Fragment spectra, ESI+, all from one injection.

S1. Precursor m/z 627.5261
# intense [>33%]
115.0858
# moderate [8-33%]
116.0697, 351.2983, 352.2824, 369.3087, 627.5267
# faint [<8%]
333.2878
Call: Ion C36H71N2O6+, likely [M+H]+ of C36H70N2O6; structure open. Class: Carboxylic acids and derivatives. (p = 0.91). tR 632 s.
Peak formulas, by exact mass: 627.5267 = C36H71N2O6+ (precursor); 369.3087 = C21H41N2O3+; 352.2824 = C21H38NO3+; 351.2983 = C21H39N2O2+; 333.2878 = C21H37N2O+; 116.0697 = C5H10NO2+; 115.0858 = C5H11N2O+

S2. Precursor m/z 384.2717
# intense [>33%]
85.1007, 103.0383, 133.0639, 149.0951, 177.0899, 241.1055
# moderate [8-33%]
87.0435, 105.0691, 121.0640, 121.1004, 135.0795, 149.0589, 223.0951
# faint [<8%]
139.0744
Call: Ion C21H38NO5+, likely [M+NH4]+ of C21H34O5; structure open. (p = 0.90). tR 632 s.
Peak formulas, by exact mass: 241.1055 = C12H17O5+ (C9H21N lost); 177.0899 = C11H13O2+; 149.0951 = C10H13O+; 149.0589 = C9H9O2+; 139.0744 = C8H11O2+; 135.0795 = C9H11O+; 133.0639 = C9H9O+; 121.1004 = C9H13+; 121.0640 = C8H9O+; 105.0691 = C8H9+; 103.0383 = C4H7O3+; 87.0435 = C4H7O2+; 85.1007 = C6H13+

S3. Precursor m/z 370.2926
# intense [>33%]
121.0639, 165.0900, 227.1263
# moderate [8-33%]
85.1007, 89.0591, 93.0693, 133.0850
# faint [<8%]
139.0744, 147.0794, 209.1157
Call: Ion C21H40NO4+, likely [M+NH4]+ of C21H36O4; structure open. (p = 0.99). tR 635 s.
Possible structures for C21H36O4 [M+NH4]+ (probability): CCCCCCC(C)(C)c1ccc(OCCOCCOCCO)cc1: 0.29; none of these: 0.71
Peak formulas, by exact mass: 227.1263 = C12H19O4+ (C9H21N lost); 165.0900 = C10H13O2+; 147.0794 = C10H11O+; 139.0744 = C8H11O2+; 121.0639 = C8H9O+; 93.0693 = C7H9+; 85.1007 = C6H13+

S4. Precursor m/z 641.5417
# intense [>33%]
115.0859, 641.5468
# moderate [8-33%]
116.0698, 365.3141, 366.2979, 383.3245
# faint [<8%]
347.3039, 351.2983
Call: Ion C37H73N2O6+, likely [M+H]+ of C37H72N2O6; structure open. (p = 0.90). tR 639 s.
Possible structures for C37H72N2O6 [M+H]+ (probability): CC(C)CCCCCCCCCCCC(CC(=O)NC(CCCN)C(=O)O)OC(=O)CC(O)CCCCCCCCCC(C)C (in silico): 0.12; CC(C)CCCCCCCCCCCC(O)CC(=O)NC(CCCN)C(=O)OC(CCCCCCCCCC(C)C)CC(=O)O (in silico): 0.04; none of these: 0.84
Peak formulas, by exact mass: 641.5468 = C37H73N2O6+ (precursor); 383.3245 = C22H43N2O3+; 366.2979 = C22H40NO3+; 365.3141 = C22H41N2O2+; 351.2983 = C21H39N2O2+; 347.3039 = C22H39N2O+; 116.0698 = C5H10NO2+; 115.0859 = C5H11N2O+

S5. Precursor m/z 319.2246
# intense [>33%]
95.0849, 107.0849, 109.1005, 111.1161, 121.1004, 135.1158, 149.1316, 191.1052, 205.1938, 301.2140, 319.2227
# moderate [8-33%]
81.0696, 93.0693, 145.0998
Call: The ion is C20H31O3+. (p = 0.99). tR 642 s.
Peak formulas, by exact mass: 319.2227 = C20H31O3+ (precursor); 301.2140 = C20H29O2+ (H2O lost); 205.1938 = C15H25+ (C5H6O3 lost); 191.1052 = C12H15O2+ (C8H16O lost); 149.1316 = C11H17+ (C9H14O3 lost); 145.0998 = C11H13+ (C9H18O3 lost); 135.1158 = C10H15+ (C10H16O3 lost); 121.1004 = C9H13+ (C11H18O3 lost); 111.1161 = C8H15+; 109.1005 = C8H13+; 107.0849 = C8H11+; 95.0849 = C7H11+; 93.0693 = C7H9+; 81.0696 = C6H9+

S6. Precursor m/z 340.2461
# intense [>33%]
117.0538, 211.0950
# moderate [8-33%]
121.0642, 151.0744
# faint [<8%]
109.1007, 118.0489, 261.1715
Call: Ion C19H34NO4+, likely [M+NH4]+ of C19H30O4; structure open. (p = 0.96). tR 644 s.
Possible structures for C19H30O4 [M+NH4]+ (probability): COC(=O)COCCOc1ccc(C(C)(C)CC(C)(C)C)cc1 (in silico): 0.07; methyl 2-[2-[4-(2-methylheptan-2-yl)phenoxy]ethoxy]acetate, CCCCCC(C)(C)c1ccc(OCCOCC(=O)OC)cc1: 0.03; none of these: 0.90
Peak formulas, by exact mass: 211.0950 = C11H15O4+ (C8H19N lost); 151.0744 = C9H11O2+ (C10H23NO2 lost); 121.0642 = C8H9O+; 117.0538 = C5H9O3+; 109.1007 = C8H13+

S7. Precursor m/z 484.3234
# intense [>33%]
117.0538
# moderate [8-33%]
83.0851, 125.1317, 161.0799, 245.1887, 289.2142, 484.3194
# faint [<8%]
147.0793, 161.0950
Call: Ion C26H46NO7+, likely [M+NH4]+ of C26H42O7; structure open. (p = 0.98). tR 646 s.
Peak formulas, by exact mass: 484.3194 = C26H46NO7+ (precursor); 289.2142 = C19H29O2+ (C7H17NO5 lost); 245.1887 = C17H25O+; 161.0950 = C11H13O+; 161.0799 = C7H13O4+; 147.0793 = C10H11O+; 125.1317 = C9H17+; 117.0538 = C5H9O3+; 83.0851 = C6H11+

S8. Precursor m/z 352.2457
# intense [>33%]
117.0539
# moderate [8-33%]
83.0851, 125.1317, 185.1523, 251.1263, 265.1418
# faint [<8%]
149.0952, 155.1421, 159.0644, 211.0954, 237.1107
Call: Ion C20H34NO4+, likely [M+NH4]+ of C20H30O4; structure open. (p = 0.97). tR 647 s.
Peak formulas, by exact mass: 265.1418 = C15H21O4+ (C5H13N lost); 251.1263 = C14H19O4+ (C6H15N lost); 237.1107 = C13H17O4+ (C7H17N lost); 211.0954 = C11H15O4+ (C9H19N lost); 185.1523 = C11H21O2+ (C9H13NO2 lost); 159.0644 = C7H11O4+ (C13H23N lost); 155.1421 = C10H19O+ (C10H15NO3 lost); 149.0952 = C10H13O+; 125.1317 = C9H17+; 117.0539 = C5H9O3+; 83.0851 = C6H11+

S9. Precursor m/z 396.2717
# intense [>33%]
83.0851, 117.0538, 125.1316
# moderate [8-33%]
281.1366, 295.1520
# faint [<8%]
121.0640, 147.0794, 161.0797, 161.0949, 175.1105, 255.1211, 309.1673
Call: Ion C22H38NO5+, likely [M+NH4]+ of C22H34O5; structure open. (p = 0.98). tR 649 s.
Peak formulas, by exact mass: 309.1673 = C17H25O5+ (C5H13N lost); 295.1520 = C16H23O5+ (C6H15N lost); 281.1366 = C15H21O5+ (C7H17N lost); 255.1211 = C13H19O5+ (C9H19N lost); 175.1105 = C12H15O+; 161.0949 = C11H13O+; 161.0797 = C7H13O4+; 147.0794 = C10H11O+; 125.1316 = C9H17+; 121.0640 = C8H9O+; 117.0538 = C5H9O3+; 83.0851 = C6H11+

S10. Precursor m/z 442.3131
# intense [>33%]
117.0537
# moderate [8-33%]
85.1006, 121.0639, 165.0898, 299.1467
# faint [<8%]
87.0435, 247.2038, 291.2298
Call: Ion C24H44NO6+, likely [M+NH4]+ of C24H40O6; structure open. (p = 0.98). tR 651 s.
Possible structures for C24H40O6 [M+NH4]+ (probability): CCCCCCCCCc1ccc(OCCOCCOCCOCC(=O)OC)cc1: 0.43; CCCCCCC(C)(C)c1ccc(OCCOCCOCCOCC(=O)OC)cc1 (in silico): 0.04; none of these: 0.53
Peak formulas, by exact mass: 299.1467 = C15H23O6+ (C9H21N lost); 291.2298 = C19H31O2+ (C5H13NO4 lost); 247.2038 = C17H27O+ (C7H17NO5 lost); 165.0898 = C10H13O2+; 121.0639 = C8H9O+; 117.0537 = C5H9O3+; 87.0435 = C4H7O2+; 85.1006 = C6H13+

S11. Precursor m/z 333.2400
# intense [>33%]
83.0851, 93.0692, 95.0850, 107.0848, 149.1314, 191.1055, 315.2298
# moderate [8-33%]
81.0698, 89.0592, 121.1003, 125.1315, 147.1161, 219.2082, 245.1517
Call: The ion is C21H33O3+. (p = 1.00). tR 652 s.
Peak formulas, by exact mass: 315.2298 = C21H31O2+ (H2O lost); 245.1517 = C16H21O2+ (C5H12O lost); 191.1055 = C12H15O2+ (C9H18O lost); 149.1314 = C11H17+ (C10H16O3 lost); 147.1161 = C11H15+ (C10H18O3 lost); 125.1315 = C9H17+; 121.1003 = C9H13+; 107.0848 = C8H11+; 95.0850 = C7H11+; 93.0692 = C7H9+; 83.0851 = C6H11+; 81.0698 = C6H9+

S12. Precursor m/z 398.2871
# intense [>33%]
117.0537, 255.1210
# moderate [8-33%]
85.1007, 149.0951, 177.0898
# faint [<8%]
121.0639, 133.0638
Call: The ion is C22H40NO5+. (p = 1.00). tR 653 s.
Peak formulas, by exact mass: 255.1210 = C13H19O5+ (C9H21N lost); 177.0898 = C11H13O2+; 149.0951 = C10H13O+; 133.0638 = C9H9O+; 121.0639 = C8H9O+; 117.0537 = C5H9O3+; 85.1007 = C6H13+

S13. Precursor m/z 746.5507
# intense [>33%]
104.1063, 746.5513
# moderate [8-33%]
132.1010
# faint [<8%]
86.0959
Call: Ion C44H76NO8+, likely [M+H]+ of C44H75NO8; structure open. (p = 1.00). tR 654 s.
Peak formulas, by exact mass: 746.5513 = C44H76NO8+ (precursor); 132.1010 = C6H14NO2+; 104.1063 = C5H14NO+; 86.0959 = C5H12N+

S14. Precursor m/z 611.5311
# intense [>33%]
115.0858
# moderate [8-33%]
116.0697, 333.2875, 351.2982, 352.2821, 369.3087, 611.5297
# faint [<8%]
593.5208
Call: Ion C36H71N2O5+, likely [M+H]+ of C36H70N2O5; structure open. Class: Carboxylic acids and derivatives. (p = 0.98). tR 655 s.
Possible structures for C36H70N2O5 [M+H]+ (probability): CCCCCCCCCCCCCC(CC(=O)NC(CCCN)C(=O)O)OC(=O)CCCCCCCCCCCC(C)C (in silico): 0.08; CCCCCCCCCCCCCCC(=O)OC(CCCCCCCCCCCCC)CC(=O)NC(CCCN)C(=O)O (in silico): 0.03; CC(C)CCCCCCCCCCCC(=O)OC(CCCCCCCCCCC(C)C)CC(=O)NC(CCCN)C(=O)O (in silico): 0.03; none of these: 0.86
Peak formulas, by exact mass: 611.5297 = C36H71N2O5+ (precursor); 593.5208 = C36H69N2O4+ (H2O lost); 369.3087 = C21H41N2O3+; 352.2821 = C21H38NO3+; 351.2982 = C21H39N2O2+; 333.2875 = C21H37N2O+; 116.0697 = C5H10NO2+; 115.0858 = C5H11N2O+

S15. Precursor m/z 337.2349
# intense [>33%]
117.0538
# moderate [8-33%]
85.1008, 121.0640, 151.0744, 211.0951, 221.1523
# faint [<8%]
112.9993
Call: The ion is C20H33O4+. (p = 0.99). tR 656 s.
Peak formulas, by exact mass: 221.1523 = C14H21O2+ (C6H12O2 lost); 211.0951 = C11H15O4+ (C9H18 lost); 151.0744 = C9H11O2+ (C11H22O2 lost); 121.0640 = C8H9O+; 117.0538 = C5H9O3+; 85.1008 = C6H13+

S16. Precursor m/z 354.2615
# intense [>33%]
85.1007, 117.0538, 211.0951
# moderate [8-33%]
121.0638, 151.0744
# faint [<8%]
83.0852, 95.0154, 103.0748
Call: Ion C20H36NO4+, likely [M+NH4]+ of C20H32O4; structure open. (p = 0.96). tR 660 s.
Peak formulas, by exact mass: 211.0951 = C11H15O4+ (C9H21N lost); 151.0744 = C9H11O2+; 121.0638 = C8H9O+; 117.0538 = C5H9O3+; 103.0748 = C5H11O2+; 85.1007 = C6H13+; 83.0852 = C6H11+

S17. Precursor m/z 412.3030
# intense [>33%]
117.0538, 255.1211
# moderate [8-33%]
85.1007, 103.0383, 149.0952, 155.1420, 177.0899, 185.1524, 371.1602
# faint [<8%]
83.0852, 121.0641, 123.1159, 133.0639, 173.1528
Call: Ion C23H42NO5+, likely [M+NH4]+ of C23H38O5; structure open. (p = 0.94). tR 661 s.
Peak formulas, by exact mass: 255.1211 = C13H19O5+ (C10H23N lost); 185.1524 = C11H21O2+; 177.0899 = C11H13O2+; 173.1528 = C10H21O2+; 155.1420 = C10H19O+; 149.0952 = C10H13O+; 133.0639 = C9H9O+; 123.1159 = C9H15+; 121.0641 = C8H9O+; 117.0538 = C5H9O3+; 103.0383 = C4H7O3+; 85.1007 = C6H13+; 83.0852 = C6H11+

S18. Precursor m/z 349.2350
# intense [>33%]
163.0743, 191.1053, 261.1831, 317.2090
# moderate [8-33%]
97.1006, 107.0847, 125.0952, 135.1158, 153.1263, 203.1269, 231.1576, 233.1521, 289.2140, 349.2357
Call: Ion C21H33O4+, likely [M+H]+ of C21H32O4; structure open. (p = 0.90). tR 664 s.
Peak formulas, by exact mass: 349.2357 = C21H33O4+ (precursor); 317.2090 = C20H29O3+ (CH4O lost); 289.2140 = C19H29O2+ (C2H4O2 lost); 261.1831 = C17H25O2+ (C4H8O2 lost); 233.1521 = C15H21O2+ (C6H12O2 lost); 231.1576 = C12H23O4+ (C9H10 lost); 203.1269 = C10H19O4+ (C11H14 lost); 191.1053 = C12H15O2+ (C9H18O2 lost); 163.0743 = C10H11O2+ (C11H22O2 lost); 153.1263 = C10H17O+ (C11H16O3 lost); 135.1158 = C10H15+; 125.0952 = C8H13O+; 107.0847 = C8H11+; 97.1006 = C7H13+

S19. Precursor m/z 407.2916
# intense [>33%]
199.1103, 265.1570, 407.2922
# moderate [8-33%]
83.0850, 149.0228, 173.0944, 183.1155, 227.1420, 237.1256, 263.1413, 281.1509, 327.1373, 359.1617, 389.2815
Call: The ion is C28H39O2+. (p = 0.97). tR 666 s.
Peak formulas, by exact mass: 407.2922 = C28H39O2+ (precursor); 389.2815 = C28H37O+ (H2O lost); 281.1509 = C19H21O2+ (C9H18 lost); 265.1570 = C19H21O+ (C9H18O lost); 263.1413 = C19H19O+ (C9H20O lost); 237.1256 = C17H17O+ (C11H22O lost); 227.1420 = C16H19O+ (C12H20O lost); 199.1103 = C14H15O+; 183.1155 = C14H15+; 173.0944 = C12H13O+; 83.0850 = C6H11+

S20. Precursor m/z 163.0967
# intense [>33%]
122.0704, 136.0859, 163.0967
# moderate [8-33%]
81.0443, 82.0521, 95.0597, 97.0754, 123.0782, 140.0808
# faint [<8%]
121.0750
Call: The ion is C8H11N4+. (p = 1.00). tR 673 s.
Peak formulas, by exact mass: 163.0967 = C8H11N4+ (precursor); 136.0859 = C7H10N3+ (HCN lost); 123.0782 = C6H9N3+•; 122.0704 = C6H8N3+ (C2H3N lost); 121.0750 = C7H9N2+ (CH2N2 lost); 97.0754 = C5H9N2+ (C3H2N2 lost); 95.0597 = C5H7N2+ (C3H4N2 lost); 81.0443 = C4H5N2+ (C4H6N2 lost)

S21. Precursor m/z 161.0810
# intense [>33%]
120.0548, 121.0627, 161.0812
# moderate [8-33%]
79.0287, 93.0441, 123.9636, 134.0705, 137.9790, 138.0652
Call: The ion is C8H9N4+. (p = 1.00). tR 673 s.
Peak formulas, by exact mass: 161.0812 = C8H9N4+ (precursor); 134.0705 = C7H8N3+ (HCN lost); 121.0627 = C6H7N3+•; 120.0548 = C6H6N3+ (C2H3N lost); 93.0441 = C5H5N2+ (C3H4N2 lost); 79.0287 = C4H3N2+ (C4H6N2 lost)

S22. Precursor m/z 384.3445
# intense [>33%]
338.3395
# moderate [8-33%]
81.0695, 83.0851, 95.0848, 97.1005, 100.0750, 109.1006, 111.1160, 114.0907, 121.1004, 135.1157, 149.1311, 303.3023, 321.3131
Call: Ion C23H46NO3+, likely [M+H]+ of C23H45NO3; structure open. (p = 0.98). tR 674 s.
Possible structures for C23H45NO3 [M+H]+ (probability): 23-amino-23-oxotricosanoic acid, NC(=O)CCCCCCCCCCCCCCCCCCCCCC(=O)O: 0.14; none of these: 0.86
Peak formulas, by exact mass: 338.3395 = C22H44NO+ (CH2O2 lost); 321.3131 = C22H41O+ (CH5NO2 lost); 303.3023 = C22H39+ (CH7NO3 lost); 149.1311 = C11H17+; 135.1157 = C10H15+; 121.1004 = C9H13+; 114.0907 = C6H12NO+; 111.1160 = C8H15+; 109.1006 = C8H13+; 100.0750 = C5H10NO+; 97.1005 = C7H13+; 95.0848 = C7H11+; 83.0851 = C6H11+; 81.0695 = C6H9+

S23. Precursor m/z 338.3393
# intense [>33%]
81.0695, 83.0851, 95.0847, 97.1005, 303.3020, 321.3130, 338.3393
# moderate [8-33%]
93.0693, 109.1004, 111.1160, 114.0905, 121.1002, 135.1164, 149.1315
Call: The ion is C22H44NO+. (p = 1.00). tR 675 s.
Peak formulas, by exact mass: 338.3393 = C22H44NO+ (precursor); 321.3130 = C22H41O+ (NH3 lost); 303.3020 = C22H39+ (H2O + NH3 lost); 149.1315 = C11H17+ (C11H27NO lost); 135.1164 = C10H15+; 121.1002 = C9H13+; 114.0905 = C6H12NO+; 111.1160 = C8H15+; 109.1004 = C8H13+; 97.1005 = C7H13+; 95.0847 = C7H11+; 93.0693 = C7H9+; 83.0851 = C6H11+; 81.0695 = C6H9+

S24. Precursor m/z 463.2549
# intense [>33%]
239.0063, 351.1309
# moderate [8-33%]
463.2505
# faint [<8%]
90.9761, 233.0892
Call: Not annotated. tR 675 s.

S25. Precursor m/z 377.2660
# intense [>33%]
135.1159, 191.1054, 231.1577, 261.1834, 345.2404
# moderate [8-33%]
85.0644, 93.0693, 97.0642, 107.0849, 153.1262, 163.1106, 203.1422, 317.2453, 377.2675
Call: Ion C23H37O4+, likely [M+H]+ of C23H36O4; structure open. (p = 0.95). tR 681 s.
Peak formulas, by exact mass: 377.2675 = C23H37O4+ (precursor); 345.2404 = C22H33O3+ (CH4O lost); 317.2453 = C21H33O2+ (C2H4O2 lost); 261.1834 = C17H25O2+ (C6H12O2 lost); 231.1577 = C12H23O4+ (C11H14 lost); 203.1422 = C14H19O+ (C9H18O3 lost); 191.1054 = C12H15O2+ (C11H22O2 lost); 163.1106 = C11H15O+; 153.1262 = C10H17O+; 135.1159 = C10H15+; 107.0849 = C8H11+; 97.0642 = C6H9O+; 93.0693 = C7H9+; 85.0644 = C5H9O+

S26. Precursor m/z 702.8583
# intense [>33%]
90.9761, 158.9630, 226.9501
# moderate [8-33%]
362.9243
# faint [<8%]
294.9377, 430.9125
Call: No confident match or formula. tR 716 s.

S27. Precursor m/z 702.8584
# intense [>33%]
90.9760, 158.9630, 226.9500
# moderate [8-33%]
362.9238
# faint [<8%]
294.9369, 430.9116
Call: No confident match or formula. tR 722 s.

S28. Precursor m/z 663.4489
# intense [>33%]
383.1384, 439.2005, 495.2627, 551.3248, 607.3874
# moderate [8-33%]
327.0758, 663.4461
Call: [M+H]+, C42H63O4P, CC(C)(C)c1ccc(OP(=O)(Oc2ccc(C(C)(C)C)cc2C(C)(C)C)Oc2ccc(C(C)(C)C)cc2C(C)(C)C)c(C(C)(C)C)c1, Tris(2,4-di-tert-butylphenyl)phosphate [level 2] No standard was run, so an isomer is possible. tR 723 s.
Peak formulas, by exact mass: 663.4461 = C42H64O4P+ (precursor); 607.3874 = C38H56O4P+ (C4H8 lost); 551.3248 = C34H48O4P+ (C8H16 lost); 495.2627 = C30H40O4P+ (C12H24 lost); 439.2005 = C26H32O4P+; 383.1384 = C22H24O4P+

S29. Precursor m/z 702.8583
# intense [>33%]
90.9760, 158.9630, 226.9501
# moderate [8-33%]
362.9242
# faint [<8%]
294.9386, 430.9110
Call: No annotation. tR 730 s.

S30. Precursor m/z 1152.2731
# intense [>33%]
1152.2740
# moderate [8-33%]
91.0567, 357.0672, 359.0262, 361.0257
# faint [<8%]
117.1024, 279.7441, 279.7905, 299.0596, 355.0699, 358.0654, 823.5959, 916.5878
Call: Unassigned. tR 739 s.

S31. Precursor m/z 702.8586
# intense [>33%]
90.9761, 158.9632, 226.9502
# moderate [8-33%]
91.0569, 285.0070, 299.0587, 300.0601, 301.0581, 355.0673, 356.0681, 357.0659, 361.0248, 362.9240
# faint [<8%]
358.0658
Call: No confident match or formula. tR 745 s.

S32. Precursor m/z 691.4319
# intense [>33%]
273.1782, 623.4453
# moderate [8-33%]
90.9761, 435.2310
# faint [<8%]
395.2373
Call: Unassigned. tR 749 s.

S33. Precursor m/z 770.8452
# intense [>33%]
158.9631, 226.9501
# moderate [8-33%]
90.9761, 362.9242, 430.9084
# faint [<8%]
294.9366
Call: No confident match or formula. tR 749 s.

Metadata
Source given for the study: environmental samples
Acquired on: Q Exactive
Study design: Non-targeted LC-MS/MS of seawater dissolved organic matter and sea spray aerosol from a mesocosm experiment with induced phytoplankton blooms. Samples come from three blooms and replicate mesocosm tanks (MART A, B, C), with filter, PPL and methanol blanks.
This injection: bloom: 3; setting: BEAST 2018 mesocosm experiment; material: seawater dissolved organic matter; extract: PPL solid-phase extraction
Data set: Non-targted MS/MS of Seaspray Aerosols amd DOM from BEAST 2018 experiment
Tags: DOM, Seaspray, Aerosol
MassIVE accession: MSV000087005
